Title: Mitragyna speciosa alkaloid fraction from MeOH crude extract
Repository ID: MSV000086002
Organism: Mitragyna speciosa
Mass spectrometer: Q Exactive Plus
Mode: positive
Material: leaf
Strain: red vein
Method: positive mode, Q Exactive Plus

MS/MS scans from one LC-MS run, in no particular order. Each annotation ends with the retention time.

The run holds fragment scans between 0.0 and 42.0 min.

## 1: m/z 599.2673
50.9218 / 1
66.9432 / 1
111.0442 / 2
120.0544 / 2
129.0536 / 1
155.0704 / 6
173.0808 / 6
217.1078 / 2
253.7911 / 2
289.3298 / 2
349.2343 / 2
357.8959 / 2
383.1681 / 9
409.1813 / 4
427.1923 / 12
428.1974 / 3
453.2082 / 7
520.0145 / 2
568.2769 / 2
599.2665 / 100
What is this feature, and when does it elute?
C27H44NaO13+; most likely C27H44O13 as [M+Na]+. No structure assigned. Class: Carboxylic acids and derivatives. This ion alone may not settle the call. tR 24.1 min.
Assigned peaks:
m/z 599.2665 C27H44NaO13+ precursor
m/z 453.2082 C21H34NaO9+ (C6H10O4 lost)
m/z 427.1923 C19H32NaO9+ (C8H12O4 lost)
m/z 409.1813 C19H30NaO8+ (C8H14O5 lost)
m/z 349.2343 C19H34NaO4+
m/z 217.1078 C10H17O5+
m/z 173.0808 C8H13O4+
m/z 155.0704 C8H11O3+
m/z 111.0442 C6H7O2+

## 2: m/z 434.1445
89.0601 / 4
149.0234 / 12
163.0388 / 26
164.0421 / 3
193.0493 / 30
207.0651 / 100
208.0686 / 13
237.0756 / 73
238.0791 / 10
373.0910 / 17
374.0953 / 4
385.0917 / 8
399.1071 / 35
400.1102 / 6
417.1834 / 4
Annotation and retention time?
C21H24NO9+; most likely C21H20O9 as [M+NH4]+. No structure assigned. tR 24.1 min.
Chance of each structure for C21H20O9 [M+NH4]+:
COC(=O)c1ccc(C(=O)OCCOC(=O)c2ccc(C(=O)OCCO)cc2)cc1, p=18%
not listed, p=82%
Assigned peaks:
m/z 399.1071 C21H19O8+ (H2O + NH3 lost)
m/z 385.0917 C20H17O8+ (CH7NO lost)
m/z 373.0910 C19H17O8+ (C2H7NO lost)
m/z 237.0756 C12H13O5+ (C9H11NO4 lost)
m/z 207.0651 C11H11O4+
m/z 193.0493 C10H9O4+
m/z 163.0388 C9H7O3+
m/z 149.0234 C8H5O3+

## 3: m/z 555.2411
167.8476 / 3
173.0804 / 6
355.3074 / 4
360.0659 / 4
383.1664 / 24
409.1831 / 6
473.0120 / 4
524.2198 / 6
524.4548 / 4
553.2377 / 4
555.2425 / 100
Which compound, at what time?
C25H40NaO12+; most likely C25H40O12 as [M+Na]+. No structure assigned. This ion alone may not settle the call. tR 23.8 min.
Assigned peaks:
m/z 409.1831 C19H30NaO8+ (C6H10O4 lost)
m/z 383.1664 C17H28NaO8+ (C8H12O4 lost)
m/z 360.0659 C12H17NaO11+•
m/z 173.0804 C8H13O4+

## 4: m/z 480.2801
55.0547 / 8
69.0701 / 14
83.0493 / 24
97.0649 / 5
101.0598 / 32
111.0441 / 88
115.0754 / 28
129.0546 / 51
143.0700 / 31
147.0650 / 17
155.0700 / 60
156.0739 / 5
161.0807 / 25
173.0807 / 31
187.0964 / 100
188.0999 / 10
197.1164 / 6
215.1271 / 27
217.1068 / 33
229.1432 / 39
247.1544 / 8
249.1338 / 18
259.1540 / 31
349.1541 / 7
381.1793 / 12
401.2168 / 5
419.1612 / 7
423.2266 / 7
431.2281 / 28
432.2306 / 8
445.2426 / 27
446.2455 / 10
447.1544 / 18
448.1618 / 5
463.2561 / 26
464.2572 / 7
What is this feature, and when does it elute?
C22H42NO10+; most likely C22H38O10 as [M+NH4]+. No structure assigned. tR 23.5 min.
Assigned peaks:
m/z 463.2561 C22H39O10+ (NH3 lost)
m/z 445.2426 C22H37O9+ (H2O + NH3 lost)
m/z 431.2281 C21H35O9+ (CH7NO lost)
m/z 401.2168 C20H33O8+ (C2H9NO2 lost)
m/z 259.1540 C13H23O5+
m/z 249.1338 C11H21O6+
m/z 247.1544 C12H23O5+
m/z 229.1432 C12H21O4+
m/z 217.1068 C10H17O5+
m/z 215.1271 C11H19O4+
m/z 197.1164 C11H17O3+
m/z 187.0964 C9H15O4+
m/z 173.0807 C8H13O4+
m/z 161.0807 C7H13O4+
m/z 155.0700 C8H11O3+
m/z 147.0650 C6H11O4+
m/z 143.0700 C7H11O3+
m/z 129.0546 C6H9O3+
m/z 115.0754 C6H11O2+
m/z 111.0441 C6H7O2+
m/z 101.0598 C5H9O2+
m/z 97.0649 C6H9O+
m/z 83.0493 C5H7O+
m/z 69.0701 C5H9+
m/z 55.0547 C4H7+

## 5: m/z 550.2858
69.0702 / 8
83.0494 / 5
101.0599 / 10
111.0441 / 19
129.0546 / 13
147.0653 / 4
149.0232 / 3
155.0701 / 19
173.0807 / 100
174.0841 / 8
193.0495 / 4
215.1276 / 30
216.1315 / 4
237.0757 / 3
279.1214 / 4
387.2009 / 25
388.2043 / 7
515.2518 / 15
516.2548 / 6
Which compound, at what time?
C25H44NO12+; most likely C25H40O12 as [M+NH4]+. No structure assigned. Class: Carboxylic acids and derivatives. tR 23.8 min.
Assigned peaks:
m/z 515.2518 C25H39O11+ (H2O + NH3 lost)
m/z 387.2009 C19H31O8+ (C6H13NO4 lost)
m/z 215.1276 C11H19O4+
m/z 193.0495 C10H9O4+
m/z 173.0807 C8H13O4+
m/z 155.0701 C8H11O3+
m/z 147.0653 C6H11O4+
m/z 129.0546 C6H9O3+
m/z 111.0441 C6H7O2+
m/z 101.0599 C5H9O2+
m/z 83.0494 C5H7O+
m/z 69.0702 C5H9+

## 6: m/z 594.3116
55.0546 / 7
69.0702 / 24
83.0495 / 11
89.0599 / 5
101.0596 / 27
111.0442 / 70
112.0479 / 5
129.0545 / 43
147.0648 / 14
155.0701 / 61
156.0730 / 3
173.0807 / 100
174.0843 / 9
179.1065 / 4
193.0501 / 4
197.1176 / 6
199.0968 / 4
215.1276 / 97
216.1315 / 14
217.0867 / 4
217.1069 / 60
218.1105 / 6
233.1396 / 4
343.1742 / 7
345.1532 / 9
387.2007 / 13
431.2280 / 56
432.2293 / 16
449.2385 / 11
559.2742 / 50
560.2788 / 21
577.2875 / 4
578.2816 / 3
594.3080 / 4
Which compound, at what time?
C27H48NO13+; most likely C27H44O13 as [M+NH4]+. No structure assigned. Class: Carboxylic acids and derivatives. tR 24.0 min.
Assigned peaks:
m/z 594.3080 C27H48NO13+ precursor
m/z 577.2875 C27H45O13+ (NH3 lost)
m/z 559.2742 C27H43O12+ (H2O + NH3 lost)
m/z 449.2385 C21H37O10+ (C6H11NO3 lost)
m/z 431.2280 C21H35O9+ (C6H13NO4 lost)
m/z 387.2007 C19H31O8+
m/z 345.1532 C16H25O8+
m/z 343.1742 C17H27O7+
m/z 217.1069 C10H17O5+
m/z 217.0867 C13H13O3+
m/z 215.1276 C11H19O4+
m/z 199.0968 C10H15O4+
m/z 197.1176 C11H17O3+
m/z 179.1065 C11H15O2+
m/z 173.0807 C8H13O4+
m/z 155.0701 C8H11O3+
m/z 147.0648 C6H11O4+
m/z 129.0545 C6H9O3+
m/z 111.0442 C6H7O2+
m/z 101.0596 C5H9O2+
m/z 89.0599 C4H9O2+
m/z 83.0495 C5H7O+
m/z 69.0702 C5H9+
m/z 55.0546 C4H7+

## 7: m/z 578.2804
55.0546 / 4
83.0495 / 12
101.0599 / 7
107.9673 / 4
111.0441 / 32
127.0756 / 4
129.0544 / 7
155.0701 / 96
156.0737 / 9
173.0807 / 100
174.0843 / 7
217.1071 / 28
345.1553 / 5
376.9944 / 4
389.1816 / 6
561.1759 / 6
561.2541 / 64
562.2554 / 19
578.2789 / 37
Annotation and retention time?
C26H44NO13+; most likely C26H40O13 as [M+NH4]+. No structure assigned. Class: Carboxylic acids and derivatives. tR 24.4 min.
Assigned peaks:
m/z 578.2789 C26H44NO13+ precursor
m/z 561.2541 C26H41O13+ (NH3 lost)
m/z 389.1816 C18H29O9+ (C8H15NO4 lost)
m/z 345.1553 C16H25O8+
m/z 217.1071 C10H17O5+
m/z 173.0807 C8H13O4+
m/z 155.0701 C8H11O3+
m/z 129.0544 C6H9O3+
m/z 127.0756 C7H11O2+
m/z 111.0441 C6H7O2+
m/z 101.0599 C5H9O2+
m/z 83.0495 C5H7O+
m/z 55.0546 C4H7+

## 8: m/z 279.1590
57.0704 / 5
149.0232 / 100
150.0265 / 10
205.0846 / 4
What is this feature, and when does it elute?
C16H23O4+; most likely C16H22O4 as [M+H]+. No structure assigned. Class: Benzene and substituted derivatives. tR 24.2 min.
Chance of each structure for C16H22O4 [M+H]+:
Dibutyl phthalate, CCCCOC(=O)c1ccccc1C(=O)OCCCC, p=30%
Diisobutyl phthalate, CC(C)COC(=O)c1ccccc1C(=O)OCC(C)C, p=11%
not listed, p=59%
Assigned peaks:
m/z 149.0232 C8H5O3+ (C8H18O lost)
m/z 57.0704 C4H9+

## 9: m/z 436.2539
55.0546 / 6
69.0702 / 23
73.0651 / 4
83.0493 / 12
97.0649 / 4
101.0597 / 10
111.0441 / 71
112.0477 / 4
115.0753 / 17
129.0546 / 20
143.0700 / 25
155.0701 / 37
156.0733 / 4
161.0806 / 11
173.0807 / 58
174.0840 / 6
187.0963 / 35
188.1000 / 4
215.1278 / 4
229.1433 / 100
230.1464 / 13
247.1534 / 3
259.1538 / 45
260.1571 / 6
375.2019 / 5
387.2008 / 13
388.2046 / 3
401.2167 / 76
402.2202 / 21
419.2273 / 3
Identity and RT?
C20H38NO9+; most likely C20H34O9 as [M+NH4]+. No structure assigned. tR 23.7 min.
Assigned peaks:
m/z 401.2167 C20H33O8+ (H2O + NH3 lost)
m/z 387.2008 C19H31O8+ (CH7NO lost)
m/z 375.2019 C18H31O8+ (C2H7NO lost)
m/z 259.1538 C13H23O5+ (C7H15NO4 lost)
m/z 229.1433 C12H21O4+
m/z 215.1278 C11H19O4+
m/z 187.0963 C9H15O4+
m/z 173.0807 C8H13O4+
m/z 161.0806 C7H13O4+
m/z 155.0701 C8H11O3+
m/z 143.0700 C7H11O3+
m/z 129.0546 C6H9O3+
m/z 115.0753 C6H11O2+
m/z 111.0441 C6H7O2+
m/z 101.0597 C5H9O2+
m/z 83.0493 C5H7O+
m/z 69.0702 C5H9+
m/z 55.0546 C4H7+

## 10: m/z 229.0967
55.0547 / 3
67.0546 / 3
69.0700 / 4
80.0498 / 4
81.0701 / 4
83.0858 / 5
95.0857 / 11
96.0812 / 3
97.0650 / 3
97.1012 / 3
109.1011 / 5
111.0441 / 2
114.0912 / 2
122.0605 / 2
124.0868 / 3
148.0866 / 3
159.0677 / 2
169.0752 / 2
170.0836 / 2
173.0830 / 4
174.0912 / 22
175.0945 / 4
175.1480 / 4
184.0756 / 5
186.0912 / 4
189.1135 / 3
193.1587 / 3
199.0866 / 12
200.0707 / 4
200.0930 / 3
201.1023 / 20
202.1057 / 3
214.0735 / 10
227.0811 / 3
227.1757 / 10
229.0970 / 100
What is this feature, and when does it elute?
C13H13N2O2+; most likely C13H12N2O2 as [M+H]+. No structure assigned. tR 24.2 min.
Chance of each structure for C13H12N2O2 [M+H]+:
7-methoxy-4,9-dihydro-3H-pyrido[3,4-b]indole-1-carbaldehyde, COc1ccc2c3c([nH]c2c1)C(C=O)=NCC3, p=13%
not listed, p=87%
Assigned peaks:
m/z 229.0970 C13H13N2O2+ precursor
m/z 214.0735 C12H10N2O2+•
m/z 201.1023 C12H13N2O+ (CO lost)
m/z 200.0707 C12H10NO2+ (CH3N lost)
m/z 199.0866 C12H11N2O+ (CH2O lost)
m/z 186.0912 C12H12NO+ (HNCO lost)
m/z 184.0756 C12H10NO+ (CH3NO lost)
m/z 174.0912 C11H12NO+ (C2HNO lost)
m/z 173.0830 C11H11NO+•
m/z 169.0752 C11H9N2+ (C2H4O2 lost)
m/z 122.0605 C7H8NO+ (C6H5NO lost)
m/z 111.0441 C6H7O2+ (C7H6N2 lost)
m/z 97.0650 C6H9O+ (C7H4N2O lost)
m/z 81.0701 C6H9+ (C7H4N2O2 lost)
m/z 80.0498 C5H6N+ (C8H7NO2 lost)
m/z 69.0700 C5H9+ (C8H4N2O2 lost)
m/z 67.0546 C5H7+ (C8H6N2O2 lost)
m/z 55.0547 C4H7+ (C9H6N2O2 lost)

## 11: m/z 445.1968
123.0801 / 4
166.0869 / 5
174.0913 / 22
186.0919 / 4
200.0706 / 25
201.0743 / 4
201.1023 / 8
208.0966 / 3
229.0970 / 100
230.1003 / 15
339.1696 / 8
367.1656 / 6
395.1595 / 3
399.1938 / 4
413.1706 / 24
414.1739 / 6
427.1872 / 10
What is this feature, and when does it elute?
C23H29N2O7+; most likely C23H28N2O7 as [M+H]+. No structure assigned. tR 24.1 min.
Assigned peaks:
m/z 427.1872 C23H27N2O6+ (H2O lost)
m/z 413.1706 C22H25N2O6+ (CH4O lost)
m/z 367.1656 C21H23N2O4+ (C2H6O3 lost)
m/z 339.1696 C20H23N2O3+ (C3H6O4 lost)
m/z 229.0970 C13H13N2O2+
m/z 201.1023 C12H13N2O+
m/z 200.0706 C12H10NO2+
m/z 174.0913 C11H12NO+
m/z 166.0869 C9H12NO2+

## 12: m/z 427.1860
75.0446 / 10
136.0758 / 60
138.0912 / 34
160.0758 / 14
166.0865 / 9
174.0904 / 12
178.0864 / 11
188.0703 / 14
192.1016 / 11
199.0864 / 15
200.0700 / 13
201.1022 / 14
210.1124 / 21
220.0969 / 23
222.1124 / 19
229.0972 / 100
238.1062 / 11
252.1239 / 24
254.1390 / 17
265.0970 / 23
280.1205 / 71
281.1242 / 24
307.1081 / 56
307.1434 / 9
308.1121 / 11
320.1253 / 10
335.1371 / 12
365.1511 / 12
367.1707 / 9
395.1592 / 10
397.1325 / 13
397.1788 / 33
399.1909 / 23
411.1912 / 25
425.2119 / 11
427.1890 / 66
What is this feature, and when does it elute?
C23H27N2O6+; most likely C23H26N2O6 as [M+H]+. No structure assigned. tR 24.0 min.
Assigned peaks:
m/z 427.1890 C23H27N2O6+ precursor
m/z 399.1909 C22H27N2O5+ (CO lost)
m/z 395.1592 C22H23N2O5+ (CH4O lost)
m/z 365.1511 C21H21N2O4+ (C2H6O2 lost)
m/z 335.1371 C17H21NO6+•
m/z 307.1434 C19H19N2O2+ (C4H8O4 lost)
m/z 307.1081 C18H15N2O3+ (C5H12O3 lost)
m/z 280.1205 C17H16N2O2+•
m/z 265.0970 C16H13N2O2+ (C7H14O4 lost)
m/z 254.1390 C13H20NO4+ (C10H7NO2 lost)
m/z 252.1239 C13H18NO4+ (C10H9NO2 lost)
m/z 238.1062 C12H16NO4+ (C11H11NO2 lost)
m/z 229.0972 C13H13N2O2+ (C10H14O4 lost)
m/z 222.1124 C12H16NO3+
m/z 220.0969 C12H14NO3+
m/z 210.1124 C11H16NO3+
m/z 201.1022 C12H13N2O+
m/z 200.0700 C12H10NO2+
m/z 199.0864 C12H11N2O+
m/z 192.1016 C11H14NO2+
m/z 188.0703 C11H10NO2+
m/z 178.0864 C10H12NO2+
m/z 174.0904 C11H12NO+
m/z 166.0865 C9H12NO2+
m/z 160.0758 C10H10NO+
m/z 138.0912 C8H12NO+
m/z 136.0758 C8H10NO+
m/z 75.0446 C3H7O2+

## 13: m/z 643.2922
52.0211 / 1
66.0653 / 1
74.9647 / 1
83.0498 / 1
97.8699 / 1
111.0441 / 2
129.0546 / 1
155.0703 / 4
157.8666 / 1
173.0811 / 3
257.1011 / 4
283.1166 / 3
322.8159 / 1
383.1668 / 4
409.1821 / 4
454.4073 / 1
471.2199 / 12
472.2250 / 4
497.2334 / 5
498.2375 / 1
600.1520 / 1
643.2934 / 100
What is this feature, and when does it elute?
C29H48NaO14+; most likely C29H48O14 as [M+Na]+. No structure assigned. This ion alone may not settle the call. tR 24.5 min.
Assigned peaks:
m/z 643.2934 C29H48NaO14+ precursor
m/z 497.2334 C23H38NaO10+ (C6H10O4 lost)
m/z 409.1821 C19H30NaO8+
m/z 383.1668 C17H28NaO8+
m/z 173.0811 C8H13O4+
m/z 155.0703 C8H11O3+
m/z 129.0546 C6H9O3+
m/z 111.0441 C6H7O2+
m/z 83.0498 C5H7O+

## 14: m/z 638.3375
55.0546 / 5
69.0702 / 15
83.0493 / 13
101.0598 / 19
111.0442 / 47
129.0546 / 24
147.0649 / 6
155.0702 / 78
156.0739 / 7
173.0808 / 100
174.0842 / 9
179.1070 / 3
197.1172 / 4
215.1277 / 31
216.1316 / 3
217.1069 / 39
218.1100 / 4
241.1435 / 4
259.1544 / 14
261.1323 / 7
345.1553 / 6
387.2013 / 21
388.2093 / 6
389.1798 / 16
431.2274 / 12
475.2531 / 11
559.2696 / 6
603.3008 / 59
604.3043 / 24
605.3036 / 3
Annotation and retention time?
C29H52NO14+; most likely C29H48O14 as [M+NH4]+. No structure assigned. Class: Carboxylic acids and derivatives. tR 24.3 min.
Assigned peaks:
m/z 603.3008 C29H47O13+ (H2O + NH3 lost)
m/z 475.2531 C23H39O10+ (C6H13NO4 lost)
m/z 431.2274 C21H35O9+
m/z 389.1798 C18H29O9+
m/z 387.2013 C19H31O8+
m/z 345.1553 C16H25O8+
m/z 261.1323 C12H21O6+
m/z 259.1544 C13H23O5+
m/z 217.1069 C10H17O5+
m/z 215.1277 C11H19O4+
m/z 173.0808 C8H13O4+
m/z 155.0702 C8H11O3+
m/z 147.0649 C6H11O4+
m/z 129.0546 C6H9O3+
m/z 111.0442 C6H7O2+
m/z 101.0598 C5H9O2+
m/z 83.0493 C5H7O+
m/z 69.0702 C5H9+
m/z 55.0546 C4H7+
